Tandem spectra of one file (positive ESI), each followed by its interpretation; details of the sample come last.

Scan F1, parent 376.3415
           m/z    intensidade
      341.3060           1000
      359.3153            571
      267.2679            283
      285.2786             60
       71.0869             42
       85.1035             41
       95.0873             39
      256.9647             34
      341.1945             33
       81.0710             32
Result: Likely formula C21H42O4 ([M+NH4]+, ion C21H46NO4+). Likely class: Glycerolipids. Retention 3.8 min.
Annotated peaks: m/z 267.2679 C18H35O+; m/z 285.2786 C18H37O2+ loss of C3H9NO2; m/z 341.3060 C21H41O3+ loss of H2O + NH3; m/z 359.3153 C21H43O4+ loss of NH3

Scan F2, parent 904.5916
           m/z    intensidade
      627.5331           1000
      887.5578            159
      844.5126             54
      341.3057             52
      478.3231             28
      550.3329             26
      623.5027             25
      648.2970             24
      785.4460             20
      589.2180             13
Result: Level 3: PI 38:4 | C47H83O13P | [M+NH4]+. Retention 6.1 min.
Annotated peaks: m/z 341.3057 C21H41O3+; m/z 627.5331 C41H71O4+

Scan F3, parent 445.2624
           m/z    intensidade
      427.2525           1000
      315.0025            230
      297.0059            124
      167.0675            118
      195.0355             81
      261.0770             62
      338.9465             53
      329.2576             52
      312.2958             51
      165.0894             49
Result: Unknown. Retention 4.7 min.

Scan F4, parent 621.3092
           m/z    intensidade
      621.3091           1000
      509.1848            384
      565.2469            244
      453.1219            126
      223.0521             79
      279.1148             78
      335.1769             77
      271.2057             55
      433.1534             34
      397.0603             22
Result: Likely formula C33H50O7P2 ([M+H]+, ion C33H51O7P2+). Likely class: Benzene and substituted derivatives. Retention 4.7 min.
Candidates for C33H50O7P2 [M+H]+, with the chance of each: CC(C)(C)c1ccc(OP2OCC3(CO2)COP(=O)(Oc2ccc(C(C)(C)C)cc2C(C)(C)C)OC3)c(C(C)(C)C)c1 30%; CC(C)(C)c1ccc(OP2(=O)OCC3(CO2)COP(=O)(c2ccc(C(C)(C)C)cc2C(C)(C)C)OC3)c(C(C)(C)C)c1 (in silico) 4%; not listed 66%
Annotated peaks: m/z 223.0521 C11H12O3P+; m/z 271.2057 C19H27O+; m/z 279.1148 C15H20O3P+; m/z 397.0603 C17H19O7P2+; m/z 433.1534 C19H31O7P2+; m/z 453.1219 C21H27O7P2+; m/z 509.1848 C25H35O7P2+; m/z 565.2469 C29H43O7P2+ loss of C4H8; m/z 621.3091 C33H51O7P2+ precursor

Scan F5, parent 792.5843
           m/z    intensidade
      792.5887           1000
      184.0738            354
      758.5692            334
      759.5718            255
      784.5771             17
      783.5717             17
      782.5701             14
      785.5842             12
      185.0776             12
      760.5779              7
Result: [M+H]+ of PC O-38:6, C46H82NO7P (rule-based lipid annotation). Sum composition; the individual chains are not resolved. Retention 6.3 min.
Annotated peaks: m/z 184.0738 C5H15NO4P+; m/z 792.5887 C46H83NO7P+ precursor

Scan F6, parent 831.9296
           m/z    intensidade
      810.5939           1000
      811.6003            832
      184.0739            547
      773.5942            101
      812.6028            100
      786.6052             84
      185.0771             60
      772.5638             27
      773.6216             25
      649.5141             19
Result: Not annotated. Retention 6.8 min.

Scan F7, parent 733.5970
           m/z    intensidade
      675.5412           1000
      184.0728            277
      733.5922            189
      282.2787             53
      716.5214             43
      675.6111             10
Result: No confident match or formula. Retention 5.2 min.

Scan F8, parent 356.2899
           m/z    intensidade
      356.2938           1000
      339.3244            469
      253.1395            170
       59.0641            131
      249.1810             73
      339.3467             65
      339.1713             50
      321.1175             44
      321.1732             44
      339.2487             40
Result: Unknown. Retention 3.6 min.

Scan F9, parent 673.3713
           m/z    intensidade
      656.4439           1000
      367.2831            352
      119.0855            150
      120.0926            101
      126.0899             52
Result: Not annotated. Retention 5.1 min.

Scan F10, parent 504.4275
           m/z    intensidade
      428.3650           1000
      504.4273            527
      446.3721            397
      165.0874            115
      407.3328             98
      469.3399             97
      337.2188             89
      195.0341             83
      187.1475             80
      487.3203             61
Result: No annotation. Retention 3.7 min.

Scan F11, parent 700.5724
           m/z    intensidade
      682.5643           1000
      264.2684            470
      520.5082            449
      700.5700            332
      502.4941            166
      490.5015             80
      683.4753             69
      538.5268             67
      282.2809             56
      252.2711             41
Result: Level 3: HexCer 18:1;O2/16:0 | C40H77NO8 | [M+H]+. Double-bond positions are not determined. Retention 6.2 min.
Annotated peaks: m/z 264.2684 C18H34N+; m/z 282.2809 C18H36NO+; m/z 490.5015 C33H64NO+; m/z 520.5082 C34H66NO2+; m/z 682.5643 C40H76NO7+ loss of H2O; m/z 700.5700 C40H78NO8+ precursor

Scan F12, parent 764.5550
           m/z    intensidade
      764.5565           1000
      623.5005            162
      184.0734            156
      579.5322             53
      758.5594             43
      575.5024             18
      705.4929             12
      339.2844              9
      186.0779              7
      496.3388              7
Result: Not annotated. Retention 6.2 min.

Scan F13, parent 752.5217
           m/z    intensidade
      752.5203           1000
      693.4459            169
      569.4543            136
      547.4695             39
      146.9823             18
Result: Likely formula C40H76NO8P ([M+Na]+, ion C40H76NNaO8P+). Likely class: Glycerophospholipids. Retention 5.6 min.
Annotated peaks: m/z 146.9823 C2H5NaO4P+; m/z 547.4695 C33H64NaO4+; m/z 693.4459 C37H67NaO8P+ loss of C3H9N; m/z 752.5203 C40H76NNaO8P+ precursor

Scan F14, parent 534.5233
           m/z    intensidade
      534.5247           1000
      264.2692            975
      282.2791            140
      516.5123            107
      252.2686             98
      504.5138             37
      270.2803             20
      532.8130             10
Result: Composition C35H68NO2+; not identified further. Likely class: Sphingolipids. Retention 7.2 min.
Annotated peaks: m/z 252.2686 C17H34N+; m/z 264.2692 C18H34N+; m/z 282.2791 C18H36NO+; m/z 534.5247 C35H68NO2+ precursor

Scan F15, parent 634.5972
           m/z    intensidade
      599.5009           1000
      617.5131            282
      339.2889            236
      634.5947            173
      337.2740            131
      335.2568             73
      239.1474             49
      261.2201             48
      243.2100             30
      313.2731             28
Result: No confident match or formula. Retention 7.5 min.

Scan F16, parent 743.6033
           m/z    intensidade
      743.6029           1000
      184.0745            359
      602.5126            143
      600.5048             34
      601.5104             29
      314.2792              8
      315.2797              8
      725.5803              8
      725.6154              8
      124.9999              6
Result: SM 37:2;O2, C42H83N2O6P, [M+H]+; sphingomyelin by its class-specific fragments. Retention 6.4 min.
Annotated peaks: m/z 184.0745 C5H15NO4P+; m/z 743.6029 C42H84N2O6P+ precursor

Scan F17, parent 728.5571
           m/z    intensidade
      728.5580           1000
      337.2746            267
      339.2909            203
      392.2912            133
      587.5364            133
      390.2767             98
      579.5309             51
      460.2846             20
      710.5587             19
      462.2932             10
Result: Likely formula C41H78NO7P ([M+H]+, ion C41H79NO7P+). Likely class: Glycerophospholipids. Retention 7.3 min.
Annotated peaks: m/z 337.2746 C21H37O3+; m/z 339.2909 C21H39O3+; m/z 390.2767 C20H41NO4P+; m/z 392.2912 C24H40O4+•; m/z 460.2846 C23H43NO6P+; m/z 728.5580 C41H79NO7P+ precursor

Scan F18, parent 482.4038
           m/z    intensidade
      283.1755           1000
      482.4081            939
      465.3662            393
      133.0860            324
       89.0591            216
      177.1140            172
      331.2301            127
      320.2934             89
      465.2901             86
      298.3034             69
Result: Likely formula C25H52O7 ([M+NH4]+, ion C25H56NO7+). Retention 3.7 min.
Candidates for C25H52O7 [M+NH4]+, with the chance of each: CCCCCCCCCCCCCOCCOCCOCCOCCOCCOCCO 18%; CCCCCCCCCCCC(C)OCCOCCOCCOCCOCCOCCO (in silico) 9%; not listed 73%
Annotated peaks: m/z 283.1755 C12H27O7+; m/z 482.4081 C25H56NO7+ precursor

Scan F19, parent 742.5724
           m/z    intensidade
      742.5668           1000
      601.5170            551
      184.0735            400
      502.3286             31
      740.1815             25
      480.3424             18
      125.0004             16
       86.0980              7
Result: Level 3: PC O-34:3 | C42H80NO7P | [M+H]+. Retention 6.5 min.
Annotated peaks: m/z 184.0735 C5H15NO4P+; m/z 502.3286 C26H49NO6P+

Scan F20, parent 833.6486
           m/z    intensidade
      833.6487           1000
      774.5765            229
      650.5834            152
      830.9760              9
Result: Lipid SM 42:3;O2 (C47H91N2O6P, [M+Na]+); chains and positions are not fixed. Retention 7.3 min.
Annotated peaks: m/z 774.5765 C44H82NNaO6P+ loss of C3H9N; m/z 833.6487 C47H91N2NaO6P+ precursor

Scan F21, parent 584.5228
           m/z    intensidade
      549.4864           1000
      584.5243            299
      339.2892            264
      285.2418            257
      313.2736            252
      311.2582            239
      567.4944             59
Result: Lipid: DG 32:1 (C35H66O5, [M+NH4]+). Sum composition; the individual chains are not resolved. Retention 7.5 min.
Annotated peaks: m/z 285.2418 C17H33O3+; m/z 311.2582 C19H35O3+; m/z 313.2736 C19H37O3+; m/z 339.2892 C21H39O3+; m/z 549.4864 C35H65O4+ loss of H2O + NH3; m/z 584.5243 C35H70NO5+ precursor

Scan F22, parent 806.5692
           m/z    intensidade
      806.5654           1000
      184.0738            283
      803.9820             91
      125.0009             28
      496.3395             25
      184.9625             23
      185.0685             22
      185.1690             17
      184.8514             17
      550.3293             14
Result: Lipid: PC 38:6 (C46H80NO8P, [M+H]+). Retention 6.1 min.
Annotated peaks: m/z 125.0009 C2H6O4P+; m/z 184.0738 C5H15NO4P+; m/z 496.3395 C24H51NO7P+; m/z 550.3293 C30H49NO6P+; m/z 806.5654 C46H81NO8P+ precursor

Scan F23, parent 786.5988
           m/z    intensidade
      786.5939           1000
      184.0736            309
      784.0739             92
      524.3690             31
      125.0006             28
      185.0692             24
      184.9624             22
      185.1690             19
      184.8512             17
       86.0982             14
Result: Fragments are those of a phosphatidylcholine. Mass fits PC 36:2, C44H84NO8P, as [M+H]+. Sum composition; the individual chains are not resolved. Retention 6.9 min.
Annotated peaks: m/z 125.0006 C2H6O4P+; m/z 184.0736 C5H15NO4P+; m/z 786.5939 C44H85NO8P+ precursor

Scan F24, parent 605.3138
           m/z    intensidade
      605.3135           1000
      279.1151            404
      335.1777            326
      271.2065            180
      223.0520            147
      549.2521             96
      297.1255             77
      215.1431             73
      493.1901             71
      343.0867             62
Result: Level 3: C33H50O6P2 | [M+H]+ | Bis (2,4-di-tert-butylphenyl) pentaerythritol diphosphite or isomer | CC(C)(C)c1ccc(OP2OCC3(CO2)COP(Oc2ccc(C(C)(C)C)cc2C(C)(C)C)OC3)c(C(C)(C)C)c1. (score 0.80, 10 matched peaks). Retention 7.4 min.
Annotated peaks: m/z 215.1431 C15H19O+; m/z 223.0520 C11H12O3P+; m/z 271.2065 C19H27O+; m/z 279.1151 C15H20O3P+; m/z 335.1777 C19H28O3P+; m/z 605.3135 C33H51O6P2+ precursor

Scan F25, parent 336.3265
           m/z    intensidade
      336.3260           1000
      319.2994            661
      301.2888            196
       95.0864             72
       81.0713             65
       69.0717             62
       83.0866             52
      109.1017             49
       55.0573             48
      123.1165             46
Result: Composition C22H42NO+; not identified further. Retention 3.9 min.
Annotated peaks: m/z 83.0866 C6H11+; m/z 95.0864 C7H11+; m/z 109.1017 C8H13+; m/z 123.1165 C9H15+; m/z 301.2888 C22H37+ loss of H2O + NH3; m/z 319.2994 C22H39O+ loss of NH3; m/z 336.3260 C22H42NO+ precursor

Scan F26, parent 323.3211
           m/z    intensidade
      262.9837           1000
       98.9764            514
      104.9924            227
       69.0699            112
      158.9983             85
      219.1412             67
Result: No annotation. Retention 4.6 min.

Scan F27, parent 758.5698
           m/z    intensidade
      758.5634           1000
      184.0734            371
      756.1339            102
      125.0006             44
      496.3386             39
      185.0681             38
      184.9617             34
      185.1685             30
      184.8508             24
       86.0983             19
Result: Lipid: PC 34:2 (C42H80NO8P, [M+H]+). Retention 6.2 min.
Annotated peaks: m/z 125.0006 C2H6O4P+; m/z 184.0734 C5H15NO4P+; m/z 185.0681 C8H11NO4+•; m/z 496.3386 C24H51NO7P+; m/z 758.5634 C42H81NO8P+ precursor

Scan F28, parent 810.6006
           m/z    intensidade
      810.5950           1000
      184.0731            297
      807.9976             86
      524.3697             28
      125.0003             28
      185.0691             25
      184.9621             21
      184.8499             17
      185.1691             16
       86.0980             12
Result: Level 3: PC 38:4 | C46H84NO8P | [M+H]+. Sum composition; the individual chains are not resolved. Retention 6.8 min.
Annotated peaks: m/z 125.0003 C2H6O4P+; m/z 184.0731 C5H15NO4P+; m/z 810.5950 C46H85NO8P+ precursor

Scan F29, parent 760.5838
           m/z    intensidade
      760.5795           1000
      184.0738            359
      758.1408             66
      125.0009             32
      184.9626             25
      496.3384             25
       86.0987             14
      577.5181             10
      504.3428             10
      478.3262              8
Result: phosphatidylcholine; PC 34:1; C42H82NO8P; [M+H]+. Retention 6.6 min.
Annotated peaks: m/z 125.0009 C2H6O4P+; m/z 184.0738 C5H15NO4P+; m/z 760.5795 C42H83NO8P+ precursor

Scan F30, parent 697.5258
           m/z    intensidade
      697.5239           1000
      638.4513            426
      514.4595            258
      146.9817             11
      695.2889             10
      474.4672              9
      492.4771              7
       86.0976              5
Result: Lipid SM 32:1;O2 (C37H75N2O6P, [M+Na]+); chains and positions are not fixed. Retention 5.1 min.
Annotated peaks: m/z 514.4595 C32H61NNaO2+; m/z 638.4513 C34H66NNaO6P+ loss of C3H9N; m/z 697.5239 C37H75N2NaO6P+ precursor

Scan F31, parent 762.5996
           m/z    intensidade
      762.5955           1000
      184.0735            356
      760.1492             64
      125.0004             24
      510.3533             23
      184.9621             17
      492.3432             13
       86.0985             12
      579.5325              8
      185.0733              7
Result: Fragments are those of a phosphatidylcholine. Mass fits PC 34:0, C42H84NO8P, as [M+H]+. Sum composition; the individual chains are not resolved. Retention 7.1 min.
Annotated peaks: m/z 125.0004 C2H6O4P+; m/z 184.0735 C5H15NO4P+; m/z 762.5955 C42H85NO8P+ precursor

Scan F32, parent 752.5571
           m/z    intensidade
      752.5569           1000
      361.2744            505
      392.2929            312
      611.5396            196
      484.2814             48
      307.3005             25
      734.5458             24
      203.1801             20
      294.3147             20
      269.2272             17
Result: Lipid PE O-38:5 (C43H78NO7P, [M+H]+); chains and positions are not fixed. Retention 7.3 min.
Annotated peaks: m/z 203.1801 C15H23+; m/z 307.3005 C21H39O+; m/z 361.2744 C23H37O3+; m/z 392.2929 C20H43NO4P+; m/z 484.2814 C25H43NO6P+; m/z 611.5396 C41H71O3+; m/z 752.5569 C43H79NO7P+ precursor

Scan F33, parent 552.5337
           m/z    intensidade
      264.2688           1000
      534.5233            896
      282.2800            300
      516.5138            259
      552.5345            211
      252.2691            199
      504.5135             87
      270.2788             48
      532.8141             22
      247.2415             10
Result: Head-group and chain ions give ceramide: Cer 18:1;O2/17:0, C35H69NO3, [M+H]+. Double-bond positions are not determined. Retention 7.2 min.
Annotated peaks: m/z 252.2691 C17H34N+; m/z 264.2688 C18H34N+; m/z 270.2788 C17H36NO+; m/z 282.2800 C18H36NO+; m/z 504.5135 C34H66NO+ loss of CH4O2; m/z 516.5138 C35H66NO+ loss of 2 H2O; m/z 534.5233 C35H68NO2+ loss of H2O; m/z 552.5345 C35H70NO3+ precursor

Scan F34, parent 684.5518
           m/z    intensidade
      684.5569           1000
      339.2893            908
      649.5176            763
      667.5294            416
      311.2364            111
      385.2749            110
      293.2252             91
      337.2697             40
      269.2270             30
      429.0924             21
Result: Head-group and chain ions give diacylglycerol: DG 18:1_22:6, C43H70O5, [M+NH4]+. Chain lengths come from the fragments; sn-positions and double-bond positions are open. Retention 7.6 min.
Annotated peaks: m/z 311.2364 C22H31O+; m/z 339.2893 C21H39O3+; m/z 385.2749 C25H37O3+; m/z 649.5176 C43H69O4+ loss of H2O + NH3; m/z 667.5294 C43H71O5+ loss of NH3; m/z 684.5569 C43H74NO5+ precursor

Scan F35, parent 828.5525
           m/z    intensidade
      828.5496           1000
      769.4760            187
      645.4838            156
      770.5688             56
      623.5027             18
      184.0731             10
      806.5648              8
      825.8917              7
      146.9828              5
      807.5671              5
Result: Likely formula C46H80NO8P ([M+Na]+, ion C46H80NNaO8P+). Likely class: Glycerophospholipids. Retention 6.1 min.
Annotated peaks: m/z 769.4760 C43H71NaO8P+ loss of C3H9N; m/z 828.5496 C46H80NNaO8P+ precursor

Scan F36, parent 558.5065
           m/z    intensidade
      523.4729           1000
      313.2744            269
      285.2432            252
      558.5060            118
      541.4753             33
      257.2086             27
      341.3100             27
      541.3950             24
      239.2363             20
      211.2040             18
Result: [M+NH4]+ of DG 14:0_16:0, C33H64O5 (rule-based lipid annotation). Retention 7.4 min.
Annotated peaks: m/z 285.2432 C17H33O3+; m/z 313.2744 C19H37O3+; m/z 523.4729 C33H63O4+ loss of H2O + NH3; m/z 558.5060 C33H68NO5+ precursor

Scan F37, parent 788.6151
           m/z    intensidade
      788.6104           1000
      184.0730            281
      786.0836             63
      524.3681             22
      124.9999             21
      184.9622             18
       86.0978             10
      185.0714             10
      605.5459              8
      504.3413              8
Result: Lipid: PC 36:1 (C44H86NO8P, [M+H]+). Retention 7.2 min.
Annotated peaks: m/z 124.9999 C2H6O4P+; m/z 184.0730 C5H15NO4P+; m/z 788.6104 C44H87NO8P+ precursor

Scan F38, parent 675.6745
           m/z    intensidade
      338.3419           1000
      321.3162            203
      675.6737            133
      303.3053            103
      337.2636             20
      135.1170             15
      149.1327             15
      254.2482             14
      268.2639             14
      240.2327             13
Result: Composition C44H87N2O2+; not identified further. Likely class: Fatty Acyls. Retention 4.5 min.
Annotated peaks: m/z 303.3053 C22H39+; m/z 321.3162 C22H41O+; m/z 338.3419 C22H44NO+; m/z 675.6737 C44H87N2O2+ precursor

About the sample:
This injection: run type: pooled QC; method: positive ion mode
Title: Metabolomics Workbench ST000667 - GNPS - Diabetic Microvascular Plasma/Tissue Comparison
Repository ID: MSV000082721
